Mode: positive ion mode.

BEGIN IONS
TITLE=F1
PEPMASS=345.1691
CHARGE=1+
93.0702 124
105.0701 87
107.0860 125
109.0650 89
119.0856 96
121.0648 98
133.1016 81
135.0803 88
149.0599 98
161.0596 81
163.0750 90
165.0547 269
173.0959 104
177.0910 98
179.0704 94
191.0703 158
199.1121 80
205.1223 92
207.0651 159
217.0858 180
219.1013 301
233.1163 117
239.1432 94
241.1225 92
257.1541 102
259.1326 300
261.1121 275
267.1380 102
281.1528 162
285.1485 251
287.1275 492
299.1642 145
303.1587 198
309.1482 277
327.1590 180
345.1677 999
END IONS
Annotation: Unknown. RT 430 s.

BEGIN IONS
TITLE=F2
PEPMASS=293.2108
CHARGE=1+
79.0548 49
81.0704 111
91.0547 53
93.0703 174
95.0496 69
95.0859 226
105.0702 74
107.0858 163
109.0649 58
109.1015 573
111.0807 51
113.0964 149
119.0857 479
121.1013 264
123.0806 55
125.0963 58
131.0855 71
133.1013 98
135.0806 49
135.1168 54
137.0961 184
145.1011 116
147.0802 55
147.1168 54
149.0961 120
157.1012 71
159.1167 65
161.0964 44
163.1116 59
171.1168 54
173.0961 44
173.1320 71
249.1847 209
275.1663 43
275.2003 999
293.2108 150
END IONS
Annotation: Ion formula C18H29O3+; adduct and structure open. RT 432 s.
Assigned peaks: 79.0548 C6H7+; 81.0704 C6H9+; 91.0547 C7H7+; 93.0703 C7H9+; 95.0496 C6H7O+ (C12H22O2 lost); 95.0859 C7H11+ (C11H18O3 lost); 105.0702 C8H9+ (C10H20O3 lost); 107.0858 C8H11+ (C10H18O3 lost); 109.0649 C7H9O+ (C11H20O2 lost); 109.1015 C8H13+ (C10H16O3 lost); 111.0807 C7H11O+ (C11H18O2 lost); 113.0964 C7H13O+ (C11H16O2 lost); 119.0857 C9H11+ (C9H18O3 lost); 123.0806 C8H11O+ (C10H18O2 lost); 125.0963 C8H13O+ (C10H16O2 lost); 135.0806 C9H11O+ (C9H18O2 lost); 135.1168 C10H15+ (C8H14O3 lost); 137.0961 C9H13O+ (C9H16O2 lost); 147.0802 C10H11O+ (C8H18O2 lost); 147.1168 C11H15+ (C7H14O3 lost); 149.0961 C10H13O+ (C8H16O2 lost); 157.1012 C12H13+ (C6H16O3 lost); 159.1167 C12H15+ (C6H14O3 lost); 161.0964 C11H13O+ (C7H16O2 lost); 163.1116 C11H15O+ (C7H14O2 lost); 173.1320 C13H17+ (C5H12O3 lost); 249.1847 C16H25O2+ (C2H4O lost); 275.2003 C18H27O2+ (H2O lost); 293.2108 C18H29O3+ precursor

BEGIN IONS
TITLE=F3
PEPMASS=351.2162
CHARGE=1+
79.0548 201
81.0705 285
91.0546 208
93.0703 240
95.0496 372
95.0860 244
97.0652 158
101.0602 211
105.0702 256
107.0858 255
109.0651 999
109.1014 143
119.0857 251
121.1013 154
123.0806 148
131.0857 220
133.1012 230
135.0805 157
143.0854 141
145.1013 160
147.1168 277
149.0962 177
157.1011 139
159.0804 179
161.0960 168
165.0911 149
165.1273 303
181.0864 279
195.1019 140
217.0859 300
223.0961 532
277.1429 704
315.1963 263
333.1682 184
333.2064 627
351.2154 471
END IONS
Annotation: Likely formula C20H30O5 ([M+H]+, ion C20H31O5+). RT 432 s.
Assigned peaks: 79.0548 C6H7+; 81.0705 C6H9+; 91.0546 C7H7+; 93.0703 C7H9+; 95.0496 C6H7O+; 95.0860 C7H11+; 97.0652 C6H9O+; 101.0602 C5H9O2+; 105.0702 C8H9+; 107.0858 C8H11+; 109.0651 C7H9O+; 109.1014 C8H13+; 119.0857 C9H11+; 123.0806 C8H11O+; 135.0805 C9H11O+; 143.0854 C11H11+; 147.1168 C11H15+; 149.0962 C10H13O+; 157.1011 C12H13+ (C8H18O5 lost); 159.0804 C11H11O+ (C9H20O4 lost); 161.0960 C11H13O+ (C9H18O4 lost); 165.0911 C10H13O2+ (C10H18O3 lost); 165.1273 C11H17O+ (C9H14O4 lost); 181.0864 C10H13O3+ (C10H18O2 lost); 195.1019 C11H15O3+ (C9H16O2 lost); 223.0961 C12H15O4+ (C8H16O lost); 277.1429 C16H21O4+ (C4H10O lost); 315.1963 C20H27O3+ (2 H2O lost); 333.2064 C20H29O4+ (H2O lost); 351.2154 C20H31O5+ precursor

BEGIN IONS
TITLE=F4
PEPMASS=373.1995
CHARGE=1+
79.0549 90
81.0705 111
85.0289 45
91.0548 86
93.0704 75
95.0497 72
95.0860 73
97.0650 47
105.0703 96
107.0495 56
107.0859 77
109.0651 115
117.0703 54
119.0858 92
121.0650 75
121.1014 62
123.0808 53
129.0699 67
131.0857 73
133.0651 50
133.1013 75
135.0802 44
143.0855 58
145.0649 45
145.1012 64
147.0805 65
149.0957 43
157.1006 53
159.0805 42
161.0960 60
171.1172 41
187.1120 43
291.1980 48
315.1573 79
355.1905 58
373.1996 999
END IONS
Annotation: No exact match. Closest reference: Canrenoic acid, CC12CCC(=O)C=C1C=CC1C2CCC2(C)C1CCC2(O)CCC(=O)O ([M+H]+ 359.2217), shifted by +13.9793 (+O -H2). Formula C22H28O5, [M+H]+. The scaffold is a hypothesis. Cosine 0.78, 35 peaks. RT 436 s.
Assigned peaks: 79.0549 C6H7+; 81.0705 C6H9+; 91.0548 C7H7+; 93.0704 C7H9+; 95.0497 C6H7O+; 95.0860 C7H11+; 97.0650 C6H9O+; 105.0703 C8H9+; 107.0495 C7H7O+; 107.0859 C8H11+; 109.0651 C7H9O+; 117.0703 C9H9+; 119.0858 C9H11+; 121.0650 C8H9O+; 123.0808 C8H11O+; 129.0699 C10H9+; 133.0651 C9H9O+; 135.0802 C9H11O+; 143.0855 C11H11+; 145.0649 C10H9O+; 147.0805 C10H11O+; 149.0957 C10H13O+; 157.1006 C12H13+; 159.0805 C11H11O+; 161.0960 C11H13O+; 171.1172 C13H15+; 187.1120 C13H15O+ (C9H14O4 lost); 373.1996 C22H29O5+ precursor

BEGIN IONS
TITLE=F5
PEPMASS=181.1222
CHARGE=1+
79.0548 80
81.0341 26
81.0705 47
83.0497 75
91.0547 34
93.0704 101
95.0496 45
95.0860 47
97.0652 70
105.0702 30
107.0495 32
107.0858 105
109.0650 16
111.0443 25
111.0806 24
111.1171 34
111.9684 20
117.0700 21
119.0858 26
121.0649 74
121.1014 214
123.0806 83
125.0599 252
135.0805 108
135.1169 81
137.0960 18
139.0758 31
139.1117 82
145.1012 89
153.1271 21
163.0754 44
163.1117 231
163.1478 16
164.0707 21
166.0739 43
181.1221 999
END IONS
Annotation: Ion formula C11H17O2+; adduct and structure open. RT 436 s.
Assigned peaks: 79.0548 C6H7+ (C5H10O2 lost); 81.0341 C5H5O+ (C6H12O lost); 81.0705 C6H9+ (C5H8O2 lost); 83.0497 C5H7O+ (C6H10O lost); 91.0547 C7H7+ (C4H10O2 lost); 93.0704 C7H9+ (C4H8O2 lost); 95.0496 C6H7O+ (C5H10O lost); 95.0860 C7H11+ (C4H6O2 lost); 97.0652 C6H9O+ (C5H8O lost); 105.0702 C8H9+ (C3H8O2 lost); 107.0495 C7H7O+ (C4H10O lost); 107.0858 C8H11+ (C3H6O2 lost); 109.0650 C7H9O+ (C4H8O lost); 111.0443 C6H7O2+ (C5H10 lost); 111.0806 C7H11O+ (C4H6O lost); 111.1171 C8H15+ (C3H2O2 lost); 117.0700 C9H9+ (C2H8O2 lost); 119.0858 C9H11+ (C2H6O2 lost); 121.0649 C8H9O+ (C3H8O lost); 123.0806 C8H11O+ (C3H6O lost); 125.0599 C7H9O2+ (C4H8 lost); 135.0805 C9H11O+ (C2H6O lost); 135.1169 C10H15+ (CH2O2 lost); 137.0960 C9H13O+ (C2H4O lost); 139.0758 C8H11O2+ (C3H6 lost); 139.1117 C9H15O+ (C2H2O lost); 153.1271 C10H17O+ (CO lost); 163.1117 C11H15O+ (H2O lost); 181.1221 C11H17O2+ precursor

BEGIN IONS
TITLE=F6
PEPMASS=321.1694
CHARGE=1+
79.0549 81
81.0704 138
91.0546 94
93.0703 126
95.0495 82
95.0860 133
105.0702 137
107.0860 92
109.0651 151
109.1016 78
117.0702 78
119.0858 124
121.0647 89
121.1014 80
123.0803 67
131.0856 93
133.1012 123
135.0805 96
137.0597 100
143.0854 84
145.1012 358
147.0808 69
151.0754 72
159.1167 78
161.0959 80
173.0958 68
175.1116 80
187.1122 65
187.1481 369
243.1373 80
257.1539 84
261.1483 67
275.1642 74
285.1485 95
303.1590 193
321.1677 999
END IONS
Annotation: Not annotated. RT 437 s.

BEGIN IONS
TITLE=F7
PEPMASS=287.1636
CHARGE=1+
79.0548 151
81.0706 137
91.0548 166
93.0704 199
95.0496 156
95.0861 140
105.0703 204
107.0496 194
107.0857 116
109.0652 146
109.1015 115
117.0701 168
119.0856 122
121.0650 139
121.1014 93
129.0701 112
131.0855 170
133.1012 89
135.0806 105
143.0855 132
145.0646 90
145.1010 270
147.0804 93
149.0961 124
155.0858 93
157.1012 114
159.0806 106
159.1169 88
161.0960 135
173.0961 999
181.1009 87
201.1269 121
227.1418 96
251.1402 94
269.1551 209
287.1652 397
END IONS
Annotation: Ion formula C18H23O3+; adduct and structure open. RT 437 s.
Assigned peaks: 79.0548 C6H7+; 81.0706 C6H9+; 91.0548 C7H7+ (C11H16O3 lost); 93.0704 C7H9+ (C11H14O3 lost); 95.0496 C6H7O+ (C12H16O2 lost); 95.0861 C7H11+ (C11H12O3 lost); 105.0703 C8H9+ (C10H14O3 lost); 107.0496 C7H7O+ (C11H16O2 lost); 107.0857 C8H11+ (C10H12O3 lost); 109.0652 C7H9O+ (C11H14O2 lost); 109.1015 C8H13+ (C10H10O3 lost); 117.0701 C9H9+ (C9H14O3 lost); 119.0856 C9H11+ (C9H12O3 lost); 121.0650 C8H9O+ (C10H14O2 lost); 129.0701 C10H9+ (C8H14O3 lost); 135.0806 C9H11O+ (C9H12O2 lost); 143.0855 C11H11+ (C7H12O3 lost); 145.0646 C10H9O+ (C8H14O2 lost); 147.0804 C10H11O+ (C8H12O2 lost); 149.0961 C10H13O+ (C8H10O2 lost); 155.0858 C12H11+ (C6H12O3 lost); 157.1012 C12H13+ (C6H10O3 lost); 159.0806 C11H11O+ (C7H12O2 lost); 159.1169 C12H15+ (C6H8O3 lost); 161.0960 C11H13O+ (C7H10O2 lost); 173.0961 C12H13O+ (C6H10O2 lost); 181.1009 C14H13+ (C4H10O3 lost); 201.1269 C14H17O+ (C4H6O2 lost); 287.1652 C18H23O3+ precursor

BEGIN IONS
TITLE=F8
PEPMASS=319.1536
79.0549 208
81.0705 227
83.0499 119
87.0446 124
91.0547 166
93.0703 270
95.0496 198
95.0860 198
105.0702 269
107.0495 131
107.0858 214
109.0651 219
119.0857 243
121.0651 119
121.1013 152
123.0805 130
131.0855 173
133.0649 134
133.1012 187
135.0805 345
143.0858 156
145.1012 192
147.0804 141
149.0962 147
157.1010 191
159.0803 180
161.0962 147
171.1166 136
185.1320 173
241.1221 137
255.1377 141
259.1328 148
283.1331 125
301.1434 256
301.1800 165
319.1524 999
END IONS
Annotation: No confident match or formula. RT 437 s.

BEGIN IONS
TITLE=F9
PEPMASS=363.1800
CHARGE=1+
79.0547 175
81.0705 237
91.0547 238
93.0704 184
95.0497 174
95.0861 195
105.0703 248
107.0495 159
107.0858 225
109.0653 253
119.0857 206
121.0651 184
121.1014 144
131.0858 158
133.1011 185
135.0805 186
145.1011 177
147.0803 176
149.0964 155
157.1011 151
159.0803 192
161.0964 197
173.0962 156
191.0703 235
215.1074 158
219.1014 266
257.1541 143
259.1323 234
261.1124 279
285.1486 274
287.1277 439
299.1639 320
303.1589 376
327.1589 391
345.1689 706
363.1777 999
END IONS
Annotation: Unknown. RT 439 s.

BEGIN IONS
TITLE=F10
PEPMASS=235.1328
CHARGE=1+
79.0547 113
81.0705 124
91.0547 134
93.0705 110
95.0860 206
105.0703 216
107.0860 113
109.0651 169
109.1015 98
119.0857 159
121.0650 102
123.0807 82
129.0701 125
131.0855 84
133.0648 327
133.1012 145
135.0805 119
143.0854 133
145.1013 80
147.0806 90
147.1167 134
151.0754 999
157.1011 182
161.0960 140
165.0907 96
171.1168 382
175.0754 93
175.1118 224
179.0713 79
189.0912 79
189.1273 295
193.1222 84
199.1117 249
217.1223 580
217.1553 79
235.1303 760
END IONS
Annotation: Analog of parthenolide (C=C1C(=O)OC2C1CCC(C)=CCCC1(C)OC21); mass difference -14.0157, -CH2. Likely C14H18O3, observed as [M+H]+. Treat the relationship as a lead only. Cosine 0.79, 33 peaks. RT 443 s.
Assigned peaks: 79.0547 C6H7+ (C8H12O3 lost); 81.0705 C6H9+ (C8H10O3 lost); 91.0547 C7H7+ (C7H12O3 lost); 93.0705 C7H9+ (C7H10O3 lost); 95.0860 C7H11+ (C7H8O3 lost); 105.0703 C8H9+ (C6H10O3 lost); 107.0860 C8H11+ (C6H8O3 lost); 109.0651 C7H9O+ (C7H10O2 lost); 109.1015 C8H13+ (C6H6O3 lost); 119.0857 C9H11+ (C5H8O3 lost); 121.0650 C8H9O+ (C6H10O2 lost); 123.0807 C8H11O+ (C6H8O2 lost); 129.0701 C10H9+ (C4H10O3 lost); 133.0648 C9H9O+ (C5H10O2 lost); 143.0854 C11H11+ (C3H8O3 lost); 147.0806 C10H11O+ (C4H8O2 lost); 147.1167 C11H15+ (C3H4O3 lost); 151.0754 C9H11O2+ (C5H8O lost); 157.1011 C12H13+ (C2H6O3 lost); 161.0960 C11H13O+ (C3H6O2 lost); 171.1168 C13H15+ (CH2O2 + H2O lost); 175.0754 C11H11O2+ (C3H8O lost); 175.1118 C12H15O+ (C2H4O2 lost); 189.0912 C12H13O2+ (C2H6O lost); 189.1273 C13H17O+ (CH2O2 lost); 199.1117 C14H15O+ (2 H2O lost); 217.1223 C14H17O2+ (H2O lost); 235.1303 C14H19O3+ precursor

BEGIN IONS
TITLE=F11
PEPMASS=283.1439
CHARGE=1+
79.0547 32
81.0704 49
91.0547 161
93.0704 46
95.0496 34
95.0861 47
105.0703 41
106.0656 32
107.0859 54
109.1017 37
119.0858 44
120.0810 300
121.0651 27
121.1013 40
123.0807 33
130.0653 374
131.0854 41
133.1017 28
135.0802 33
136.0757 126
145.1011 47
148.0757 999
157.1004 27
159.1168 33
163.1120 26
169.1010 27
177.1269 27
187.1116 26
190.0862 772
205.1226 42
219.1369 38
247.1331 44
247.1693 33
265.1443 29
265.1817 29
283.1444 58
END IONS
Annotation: Likely formula C17H18N2O2 ([M+H]+, ion C17H19N2O2+). RT 447 s.
Assigned peaks: 81.0704 C6H9+; 91.0547 C7H7+ (C10H12N2O2 lost); 93.0704 C7H9+ (C10H10N2O2 lost); 95.0861 C7H11+ (C10H8N2O2 lost); 105.0703 C8H9+ (C9H10N2O2 lost); 107.0859 C8H11+ (C9H8N2O2 lost); 119.0858 C9H11+ (C8H8N2O2 lost); 120.0810 C8H10N+ (C9H9NO2 lost); 130.0653 C9H8N+ (C8H11NO2 lost); 136.0757 C8H10NO+ (C9H9NO lost); 148.0757 C9H10NO+ (C8H9NO lost); 190.0862 C11H12NO2+ (C6H7N lost); 205.1226 C13H17O2+ (C4H2N2 lost); 283.1444 C17H19N2O2+ precursor
Chance of each structure for C17H18N2O2 [M+H]+: N-phenyl-3-[(2-phenylacetyl)amino]propanamide, O=C(Cc1ccccc1)NCCC(=O)Nc1ccccc1 (0.06); Nc1ccccc1C(=O)CCNC(=O)Cc1ccccc1 (in silico) (0.04); not listed (0.90)

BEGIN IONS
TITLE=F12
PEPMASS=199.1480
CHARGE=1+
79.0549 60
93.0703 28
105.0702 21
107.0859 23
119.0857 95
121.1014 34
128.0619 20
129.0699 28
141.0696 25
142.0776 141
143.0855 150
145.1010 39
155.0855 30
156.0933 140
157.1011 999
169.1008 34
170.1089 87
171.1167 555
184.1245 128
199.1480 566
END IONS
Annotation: Ion formula C15H19+; adduct and structure open. RT 449 s.
Assigned peaks: 79.0549 C6H7+ (C9H12 lost); 119.0857 C9H11+ (C6H8 lost); 142.0776 C11H10+•; 143.0855 C11H11+ (C4H8 lost); 156.0933 C12H12+•; 157.1011 C12H13+ (C3H6 lost); 171.1167 C13H15+ (C2H4 lost); 184.1245 C14H16+•; 199.1480 C15H19+ precursor

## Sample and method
Source given for the study: environmental samples
Acquired on: Q Exactive
Preparation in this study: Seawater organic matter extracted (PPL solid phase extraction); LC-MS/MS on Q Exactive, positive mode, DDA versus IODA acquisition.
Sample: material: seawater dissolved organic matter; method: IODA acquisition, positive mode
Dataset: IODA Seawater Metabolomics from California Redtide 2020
